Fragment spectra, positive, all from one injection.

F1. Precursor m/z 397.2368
81.0704:9[C6H9+] 95.0861:7[C7H11+] 105.0701:9[C8H9+] 107.0858:8[C8H11+] 109.0650:8[C7H9O+]
119.0859:13[C9H11+] 121.1013:9[C9H13+] 123.0806:7[C8H11O+] 131.0853:9[C10H11+] 133.1015:9[C10H13+]
135.0803:7[C9H11O+] 137.0960:7[C9H13O+] 143.0855:9[C11H11+] 145.1013:12[C11H13+] 149.0963:8[C10H13O+]
151.0754:17[C9H11O2+] 157.1013:8[C12H13+] 159.0806:11[C11H11O+] 161.0965:9[C11H13O+] 165.0910:9[C10H13O2+]
171.1169:22[C13H15+] 177.0909:7[C11H13O2+] 189.1274:8[C13H17O+] 199.1120:14[C14H15O+ loss of C11H18O3] 207.1385:7[C13H19O2+ loss of C12H14O2]
217.1219:10[C14H17O2+ loss of C11H16O2] 379.2319:8 397.2376:100[C25H33O4+ precursor]
Call: The ion is C25H33O4+. Estimated probability 1.00. Elutes at 456 s.

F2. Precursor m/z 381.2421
81.0704:13[C6H9+] 93.0704:13[C7H9+] 95.0495:23[C6H7O+] 105.0700:12[C8H9+] 107.0858:13[C8H11+]
109.0651:13[C7H9O+] 119.0857:15[C9H11+] 121.0649:11[C8H9O+] 121.1015:12[C9H13+] 123.0806:11[C8H11O+]
131.0853:13[C10H11+] 133.1011:18[C10H13+] 135.0808:11[C9H11O+] 143.0852:12[C11H11+] 145.1013:21[C11H13+]
147.0439:13[C9H7O2+] 147.0801:14[C10H11O+] 151.0753:17[C9H11O2+] 157.1010:12[C12H13+] 161.0959:19[C11H13O+]
165.0908:11[C10H13O2+] 171.1169:10[C13H15+] 173.0960:37[C12H13O+] 189.1272:10[C13H17O+ loss of C12H16O2] 201.1283:10[C14H17O+ loss of C11H16O2]
231.1377:11[C15H19O2+ loss of C10H14O] 297.1325:11 381.2441:100[C25H33O3+ precursor]
Call: The ion is C25H33O3+. Estimated probability 0.96. Elutes at 457 s.

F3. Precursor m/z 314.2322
153.1274:15[C10H17O+ loss of C7H15NO3] 157.0496:12[C7H9O4+ loss of C10H23N] 162.1124:18[C7H16NO3+ loss of C10H16O] 255.1589:100[C14H23O4+ loss of C3H9N] 314.2325:40[C17H32NO4+ precursor]
Call: The ion is C17H32NO4+. Estimated probability 1.00. Elutes at 463 s.

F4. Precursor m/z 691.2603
131.0704:8[C6H11O3+] 212.0932:7 225.1016:11 227.1178:19[C14H15N2O+] 239.1186:14[C15H15N2O+]
240.1256:100[C15H16N2O+•] 241.0963:10 241.1334:82[C15H17N2O+] 254.1050:8 266.0687:8
266.1044:7 267.1128:68[C16H15N2O2+] 271.1084:11[C15H15N2O3+] 279.0766:17[C16H11N2O3+] 285.1232:50[C16H17N2O3+]
293.0927:8[C17H13N2O3+] 295.1076:6[C17H15N2O3+] 311.1023:100[C17H15N2O4+] 321.0880:7[C18H13N2O4+] 337.0813:26[C18H13N2O5+]
339.0975:96[C18H15N2O5+] 355.0925:46[C18H15N2O6+] 357.1072:24[C15H19NO9+•] 383.0868:46[C19H15N2O7+] 401.0953:14[C14H17N4O10+]
579.2215:7 623.2126:10 655.2375:17
Call: Ion C35H39N4O11+, likely [M+H]+ of C35H38N4O11; structure open. Estimated probability 0.92. Elutes at 464 s.

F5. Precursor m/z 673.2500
225.1028:11[C14H13N2O+] 227.1179:9[C14H15N2O+] 239.1181:10[C15H15N2O+] 240.1259:83[C15H16N2O+•] 241.1336:38[C15H17N2O+]
254.1062:8 265.0981:8[C16H13N2O2+] 266.0692:7 266.1058:7 267.1125:47[C16H15N2O2+]
271.1084:6[C15H15N2O3+] 279.0763:18[C16H11N2O3+] 285.1233:40[C16H17N2O3+] 293.0922:9[C17H13N2O3+] 295.1078:6[C17H15N2O3+]
298.0963:6 311.1024:96[C17H15N2O4+] 321.0883:8[C18H13N2O4+] 337.0823:20[C18H13N2O5+] 339.0974:100[C18H15N2O5+]
355.0925:35[C18H15N2O6+] 357.1074:26[C18H17N2O6+] 365.0771:6[C19H13N2O6+] 383.0873:38[C19H15N2O7+] 401.0992:5[C19H17N2O8+]
579.2207:8 623.2075:10 655.2460:6
Call: The ion is C35H37N4O10+. Another ion of the same compound would help confirm this. Estimated probability 0.92. Elutes at 464 s.

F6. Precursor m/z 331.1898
79.0549:39[C6H7+] 91.0547:66[C7H7+] 93.0703:48[C7H9+] 105.0702:81[C8H9+] 119.0857:47[C9H11+]
121.1013:29[C9H13+] 129.0699:28[C10H9+] 131.0856:39[C10H11+] 133.1012:48[C10H13+ loss of C10H14O4] 143.0855:67[C11H11+ loss of C9H16O4]
145.1011:35[C11H13+ loss of C9H14O4] 147.1168:39[C11H15+ loss of C9H12O4] 151.0753:30 157.1011:35[C12H13+ loss of C8H14O4] 159.1167:30[C12H15+ loss of C8H12O4]
165.0909:30 169.1010:27[C13H13+ loss of C7H14O4] 183.1167:42[C14H15+ loss of C6H12O4] 185.1324:81[C14H17+ loss of C6H10O4] 225.1634:43[C17H21+ loss of C3H6O4]
249.1637:42 253.1584:32 267.1741:65[C19H23O+ loss of CH2O2 + H2O] 271.1687:40 285.1844:51[C19H25O2+ loss of CH2O2]
295.1688:48[C20H23O2+ loss of 2 H2O] 313.1792:76[C20H25O3+ loss of H2O] 331.1893:100[C20H27O4+ precursor]
Call: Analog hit: a known compound | CC1(C(=O)O)CCCC2(C)C1CCC13CC(CCC21)C1(CO)OC31 | [M+H-H2O]+ | delta +13.9793 | +O -H2. That gives C20H27O4+. The link is tentative. Elutes at 467 s.

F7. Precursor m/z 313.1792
91.0548:20[C7H7+] 93.0704:18[C7H9+] 105.0703:30[C8H9+] 119.0858:16[C9H11+ loss of C11H14O3] 129.0699:15[C10H9+ loss of C10H16O3]
131.0856:20[C10H11+ loss of C10H14O3] 133.1013:20[C10H13+ loss of C10H12O3] 143.0856:56[C11H11+ loss of C9H14O3] 145.1012:16[C11H13+ loss of C9H12O3] 159.1168:36[C12H15+ loss of C8H10O3]
169.1008:15[C13H13+ loss of C7H12O3] 171.1166:15[C13H15+ loss of C7H10O3] 181.1010:18[C14H13+ loss of C6H12O3] 183.1169:30[C14H15+ loss of C6H10O3] 185.1326:43[C14H17+ loss of C6H8O3]
197.1320:18[C15H17+ loss of C5H8O3] 207.1167:33[C16H15+ loss of C4H10O3] 223.1479:29 225.1635:25[C17H21+ loss of C3H4O3] 239.1429:17
239.1794:36[C18H23+ loss of C2H2O3] 249.1638:90[C19H21+ loss of CH2O2 + H2O] 253.1590:24 267.1740:100[C19H23O+ loss of CH2O2] 277.1583:14[C20H21O+ loss of 2 H2O]
285.1842:25 295.1691:78[C20H23O2+ loss of H2O] 313.1801:62[C20H25O3+ precursor]
Call: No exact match. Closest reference: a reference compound, CC1(C(=O)O)CCCC2(C)C1CCC13CC(CCC21)C1(CO)OC31 ([M+H-H2O]+ 317.2111), shifted by -4.0313 (-H4). That gives C20H25O3+. The formula is firmer than the structure. May be an in-source fragment of F6. Elutes at 467 s.

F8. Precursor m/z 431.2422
107.0860:5[C8H11+] 119.0854:4[C9H11+] 121.1014:6[C9H13+] 125.0599:10[C7H9O2+] 145.1013:6[C11H13+]
151.0755:5[C9H11O2+] 163.1117:100[C11H15O+] 167.0703:29[C9H11O3+] 195.1383:5[C12H19O2+] 205.1223:10[C13H17O2+]
223.1327:34[C13H19O3+] 224.1398:7 431.2439:13[C25H35O6+ precursor]
Call: The ion is C25H35O6+. Estimated probability 0.93. Elutes at 468 s.

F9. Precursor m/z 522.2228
108.0811:9[C7H10N+] 122.0967:9[C8H12N+] 150.0913:100[C9H12NO+] 172.0393:17[C10H6NO2+] 190.0498:7[C10H8NO3+]
204.0656:12[C11H10NO3+] 251.1168:5 257.1280:5[C15H17N2O2+] 265.0975:5[C16H13N2O2+] 278.0662:11[C13H12NO6+]
279.1126:6[C17H15N2O2+] 281.1279:4[C17H17N2O2+] 293.0916:12[C17H13N2O3+] 297.1224:5 307.1063:5
309.1228:16[C18H17N2O3+] 313.1173:5 325.1182:12[C18H17N2O4+ loss of C10H15NO3] 335.1025:9[C19H15N2O4+ loss of C9H17NO3] 340.1055:5
341.1129:12[C18H17N2O5+ loss of C10H15NO2] 353.1127:22[C19H17N2O5+ loss of C9H15NO2] 449.1931:6 462.2020:8[C26H28N3O5+ loss of C2H4O2] 472.1871:4[C27H26N3O5+ loss of CH6O2]
490.1969:36[C27H28N3O6+ loss of CH4O]
Call: Ion C28H32N3O7+, likely [M+H]+ of C28H31N3O7; structure open. Estimated probability 0.97. Elutes at 471 s.

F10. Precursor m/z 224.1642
150.0912:3[C9H12NO+ loss of C4H10O] 152.1071:5[C9H14NO+ loss of C4H8O] 163.0992:4 164.1069:24[C10H14NO+ loss of C3H8O] 178.1224:5[C11H16NO+ loss of C2H6O]
206.1538:71[C13H20NO+ loss of H2O] 224.1643:100[C13H22NO2+ precursor]
Call: Ion C13H22NO2+, likely [M+H]+ of C13H21NO2; structure open. Estimated probability 0.86. Elutes at 478 s.

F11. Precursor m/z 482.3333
86.0969:43[C5H12N+] 98.0969:7[C6H12N+] 126.1280:15[C8H16N+] 143.1178:53[C7H15N2O+] 157.1334:20[C8H17N2O+]
171.1127:66[C8H15N2O2+] 171.1490:100[C9H19N2O+] 185.1286:65[C9H17N2O2+] 185.1644:40[C10H21N2O+] 197.1652:11[C11H21N2O+]
199.1441:91[C10H19N2O2+] 211.1806:14[C12H23N2O+] 213.1597:61[C11H21N2O2+] 225.1599:35[C12H21N2O2+] 225.1945:13
239.1754:31[C13H23N2O2+] 253.1914:15[C14H25N2O2+] 267.2059:11[C13H25N5O+•] 270.1811:52[C13H24N3O3+] 284.1965:95[C14H26N3O3+ loss of C10H18N2O2]
312.2278:16[C16H30N3O3+ loss of C8H14N2O2] 338.2429:21 341.2534:7 355.2703:40[C18H35N4O3+ loss of C6H9NO2] 369.2490:27[C18H33N4O4+ loss of C6H11NO]
383.2647:73[C19H35N4O4+ loss of C5H9NO] 437.3127:15[C23H41N4O4+ loss of CH3NO] 454.3378:14[C23H44N5O4+ loss of CO]
Call: Ion C24H44N5O5+, likely [M+H]+ of C24H43N5O5; structure open. Class: Carboxylic acids and derivatives. Estimated probability 0.99. Elutes at 479 s.

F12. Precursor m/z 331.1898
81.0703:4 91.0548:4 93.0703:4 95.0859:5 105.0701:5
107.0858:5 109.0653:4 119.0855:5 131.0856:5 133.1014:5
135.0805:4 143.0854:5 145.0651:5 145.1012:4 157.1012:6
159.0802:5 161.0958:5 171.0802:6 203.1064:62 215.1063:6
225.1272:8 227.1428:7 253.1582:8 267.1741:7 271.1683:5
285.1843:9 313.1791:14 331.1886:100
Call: Not annotated. Elutes at 480 s.

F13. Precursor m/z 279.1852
208.0992:15[C14H12N2+•] 221.1069:24[C15H13N2+ loss of C4H10] 236.1305:100[C16H16N2+•] 237.1383:98[C16H17N2+ loss of C3H6] 279.1849:40[C19H23N2+ precursor]
Call: Ion C19H23N2+, likely [M+H]+ of C19H22N2; structure open. Estimated probability 0.91. Elutes at 481 s.
Candidates for C19H22N2 [M+H]+, with the chance of each: CCN(c1ccc(-c2cc3ccccc3[nH]2)cc1)C(C)C (in silico) 10%; other 90%

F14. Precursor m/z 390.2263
79.0547:10[C6H7+] 83.0498:10[C5H7O+] 91.0545:13[C7H7+] 93.0704:12[C7H9+] 95.0858:11[C7H11+]
105.0699:30[C8H9+] 109.1013:10[C8H13+] 117.0702:12[C9H9+] 119.0857:14[C9H11+] 121.1012:12[C9H13+]
145.1011:12[C11H13+] 147.0804:45[C10H11O+] 190.0865:14[C11H12NO2+] 192.1020:11[C11H14NO2+ loss of C11H18O3] 206.1172:79[C12H16NO2+ loss of C10H16O3]
216.1025:14[C13H14NO2+ loss of C9H18O3] 230.1187:11[C14H16NO2+ loss of C8H16O3] 232.0968:12[C13H14NO3+ loss of C9H18O2] 234.1124:100[C13H16NO3+ loss of C9H16O2] 245.1045:10
246.1119:12 258.1122:21[C15H16NO3+ loss of C7H16O2] 300.1596:13[C18H22NO3+ loss of C4H10O2] 312.1954:9[C20H26NO2+ loss of C2H6O3] 326.2116:23[C21H28NO2+ loss of CH2O2 + H2O]
354.2077:37[C22H28NO3+ loss of 2 H2O] 355.1913:12[C22H27O4+ loss of H2O + NH3] 372.2183:14[C22H30NO4+ loss of H2O]
Call: Tentative composition C22H32NO5+. Estimated probability 0.84. Elutes at 482 s.

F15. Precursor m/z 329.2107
131.0856:7[C10H11+ loss of C11H18O3] 157.1013:9[C12H13+ loss of C9H16O3] 169.1010:10[C13H13+ loss of C8H16O3] 171.1168:8[C13H15+ loss of C8H14O3] 176.1281:7
181.1012:9[C14H13+ loss of C7H16O3] 183.1167:10[C14H15+ loss of C7H14O3] 195.1165:14[C15H15+ loss of C6H14O3] 197.1325:23[C15H17+ loss of C6H12O3] 205.1011:32
209.1324:14[C16H17+ loss of C5H12O3] 211.1476:9[C16H19+ loss of C5H10O3] 221.1327:13 223.1121:11 227.1426:10[C16H19O+ loss of C5H10O2]
237.1275:14 237.1632:14[C18H21+ loss of C3H8O3] 239.1429:87[C17H19O+ loss of C4H10O2] 239.1789:17[C18H23+ loss of C3H6O3] 251.1792:80[C19H23+ loss of C2H6O3]
259.1332:8[C16H19O3+ loss of C5H10] 265.1952:13[C20H25+ loss of CH2O2 + H2O] 275.1789:12[C21H23+ loss of 3 H2O] 283.2059:13[C20H27O+ loss of CH2O2] 293.1897:100[C21H25O+ loss of 2 H2O]
311.1640:9 311.2007:39[C21H27O2+ loss of H2O] 329.2115:35[C21H29O3+ precursor]
Call: The ion is C21H29O3+. Estimated probability 1.00. Elutes at 484 s.

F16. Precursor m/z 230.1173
174.0551:11[C10H8NO2+ loss of C4H8] 174.1275:6[C12H16N+ loss of C2O2] 202.1225:45[C13H16NO+ loss of CO] 230.1175:100[C14H16NO2+ precursor]
Call: The ion is C14H16NO2+. Estimated probability 1.00. Elutes at 488 s.

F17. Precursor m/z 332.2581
81.0705:6[C6H9+] 83.0861:6[C6H11+] 91.0547:19[C7H7+] 95.0860:11[C7H11+] 105.0703:6[C8H9+]
109.1014:4[C8H13+] 117.0701:24[C9H9+] 120.0810:23[C8H10N+] 129.0699:12[C10H9+] 131.0856:8[C10H11+]
143.0856:7[C11H11+ loss of C10H23NO2] 145.1012:8[C11H13+ loss of C10H21NO2] 157.1011:4[C12H13+ loss of C9H21NO2] 171.1171:4[C13H15+ loss of C8H19NO2] 272.2371:100[C19H30N+ loss of C2H4O2]
314.2474:28[C21H32NO+ loss of H2O] 332.2568:7[C21H34NO2+ precursor]
Call: Ion C21H34NO2+, likely [M+H]+ of C21H33NO2; structure open. Estimated probability 0.71. Elutes at 491 s.

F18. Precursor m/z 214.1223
118.0653:10[C8H8N+ loss of C6H8O] 129.0699:3[C10H9+ loss of C4H7NO] 130.0651:16[C9H8N+ loss of C5H8O] 131.0730:4 134.0600:4[C8H8NO+ loss of C6H8]
142.0775:4 144.0807:20[C10H10N+ loss of C4H6O] 145.0885:5 145.1010:4[C11H13+ loss of C3H3NO] 146.0600:12[C9H8NO+ loss of C5H8]
148.0754:3[C9H10NO+ loss of C5H6] 155.0853:4[C12H11+ loss of C2H5NO] 156.0808:3[C11H10N+ loss of C3H6O] 157.0884:3 157.1011:7[C12H13+ loss of C2H3NO]
158.0963:5[C11H12N+ loss of C3H4O] 159.0681:3 160.0754:4[C10H10NO+ loss of C4H6] 170.0961:3[C12H12N+ loss of C2H4O] 171.1041:14[C12H13N+•]
172.0755:17[C11H10NO+ loss of C3H6] 184.0756:11[C12H10NO+ loss of C2H6] 185.0832:16[C12H11NO+•] 186.0916:6[C12H12NO+ loss of C2H4] 186.1276:37[C13H16N+ loss of CO]
198.0911:7[C13H12NO+ loss of CH4] 199.0990:53[C13H13NO+•] 214.1225:100[C14H16NO+ precursor]
Call: The ion is C14H16NO+. Estimated probability 1.00. Elutes at 493 s.

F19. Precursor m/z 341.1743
119.0856:6[C9H11+] 133.1013:8[C10H13+] 147.0804:8[C10H11O+ loss of C11H14O3] 159.0804:18[C11H11O+ loss of C10H14O3] 163.0752:10[C10H11O2+ loss of C11H14O2]
173.0960:7[C12H13O+ loss of C9H12O3] 175.0756:9[C11H11O2+ loss of C10H14O2] 183.0809:6[C13H11O+ loss of C8H14O3] 193.0857:15[C11H13O3+ loss of C10H12O] 197.0961:20[C14H13O+ loss of C7H12O3]
201.0907:20[C13H13O2+ loss of C8H12O2] 211.1115:11[C15H15O+ loss of C6H10O3] 213.0907:16[C14H13O2+ loss of C7H12O2] 217.0977:15 225.0909:96[C15H13O2+ loss of C6H12O2]
225.1245:15 239.1064:13[C16H15O2+ loss of C5H10O2] 240.1505:12[C17H20O+•] 243.1013:37[C15H15O3+ loss of C6H10O] 253.1245:9
253.1585:100[C18H21O+ loss of C3H4O3] 266.1302:6 267.1380:7[C18H19O2+ loss of C3H6O2] 268.1454:25[C18H20O2+•] 295.1690:65[C20H23O2+ loss of CH2O2]
313.1796:28[C20H25O3+ loss of CO] 324.1953:60 341.1732:32[C21H25O4+ precursor]
Call: The ion is C21H25O4+. Estimated probability 0.99. Elutes at 494 s.

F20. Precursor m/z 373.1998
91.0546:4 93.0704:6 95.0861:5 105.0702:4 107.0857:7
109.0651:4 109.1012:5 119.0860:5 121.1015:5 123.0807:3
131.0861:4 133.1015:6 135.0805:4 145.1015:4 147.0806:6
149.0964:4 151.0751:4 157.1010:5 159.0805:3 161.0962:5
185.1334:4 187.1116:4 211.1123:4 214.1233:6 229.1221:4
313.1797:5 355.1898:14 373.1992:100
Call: Not annotated. Elutes at 495 s.

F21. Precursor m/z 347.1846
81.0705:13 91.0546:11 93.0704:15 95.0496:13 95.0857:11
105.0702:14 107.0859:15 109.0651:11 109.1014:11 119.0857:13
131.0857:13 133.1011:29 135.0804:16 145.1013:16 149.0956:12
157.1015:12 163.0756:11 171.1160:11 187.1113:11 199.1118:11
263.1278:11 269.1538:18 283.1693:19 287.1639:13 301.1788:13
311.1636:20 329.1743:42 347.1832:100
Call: Unassigned. Elutes at 498 s.

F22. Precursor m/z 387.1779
81.0706:5[C6H9+] 95.0498:4[C6H7O+] 95.0862:4[C7H11+] 105.0703:4[C8H9+] 107.0861:6[C8H11+]
109.0653:5[C7H9O+] 109.1016:4[C8H13+] 119.0856:8[C9H11+] 121.1015:5[C9H13+] 131.0860:4[C10H11+]
133.1012:6[C10H13+] 135.0807:5[C9H11O+] 145.1008:9[C11H13+] 147.0805:5[C10H11O+] 151.0755:7[C9H11O2+]
157.1020:5[C12H13+] 161.0963:7[C11H13O+] 163.1120:6[C11H15O+] 165.0907:10[C10H13O2+] 173.0968:7[C12H13O+]
175.0757:7[C11H11O2+] 187.1118:5[C13H15O+] 213.1274:5[C15H17O+ loss of C5H11NaO5] 233.1168:9[C14H17O3+ loss of C6H11NaO3] 278.0762:6[C12H15NaO6+•]
289.1790:12[C16H26NaO3+ loss of C4H2O3] 369.1680:18[C20H26NaO5+ loss of H2O] 387.1774:100[C20H28NaO6+ precursor]
Call: Ion C20H28NaO6+, likely [M+Na]+ of C20H28O6; structure open. Estimated probability 0.98. Elutes at 499 s.

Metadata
Source given for the study: environmental samples
Mass spectrometer: Q Exactive
Preparation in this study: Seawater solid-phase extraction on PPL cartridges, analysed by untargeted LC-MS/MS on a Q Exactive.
Material: coastal sea water DOM
Extract: PPL solid-phase extraction
Title: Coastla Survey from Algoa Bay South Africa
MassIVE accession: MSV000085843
